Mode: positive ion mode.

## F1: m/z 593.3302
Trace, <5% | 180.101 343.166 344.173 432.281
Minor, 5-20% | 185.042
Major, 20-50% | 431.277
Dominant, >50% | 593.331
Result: Ion C30H50NaO10+, likely [M+Na]+ of C30H50O10; structure open. Likely class: Steroids and steroid derivatives. (p = 0.98). RT = 223 s.
Structure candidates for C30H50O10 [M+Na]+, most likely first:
beta-galactosyl-cholate, CC(CCC(=O)OC1OC(CO)C(O)C(O)C1O)C1CCC2C3C(O)CC4CC(O)CCC4(C)C3CC(O)C12C (0.18)
other (0.82)

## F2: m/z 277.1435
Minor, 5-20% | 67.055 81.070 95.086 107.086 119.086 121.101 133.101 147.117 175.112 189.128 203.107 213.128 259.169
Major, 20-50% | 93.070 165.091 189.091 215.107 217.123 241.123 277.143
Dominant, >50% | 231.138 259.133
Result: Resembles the [M+H]+ spectrum of 7alpha-Hydroxydehydrocostus lactone (C=C1CCC2(O)C(=C)C(=O)OC2C2C(=C)CCC12, m/z 247.1329); the precursor differs by +CH2O. 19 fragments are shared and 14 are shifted. Formula C16H20O4, [M+H]+. The link is tentative. RT = 215 s

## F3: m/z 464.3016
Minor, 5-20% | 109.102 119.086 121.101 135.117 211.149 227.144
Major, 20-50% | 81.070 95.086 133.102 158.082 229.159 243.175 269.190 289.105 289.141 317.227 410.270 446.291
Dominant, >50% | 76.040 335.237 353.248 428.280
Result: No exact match. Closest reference: glycocholic acid, CC(CCC(=O)NCC(=O)O)C1CCC2C3C(O)CC4CC(O)CCC4(C)C3CC(O)C12C ([M+H-H2O]+ 448.3057), shifted by +15.9949 (+O). 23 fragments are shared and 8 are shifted. Ion formula C26H42NO6+. The scaffold is a hypothesis. RT = 217 s

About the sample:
Organism or sample type: Homo sapiens
Acquired on: Q Exactive
Sample: extract: methanol; clinical group: healthy; material: urine; method: C18 positive ESI, Q Exactive
Project: Amerindians UrbanizationGradient
Accession: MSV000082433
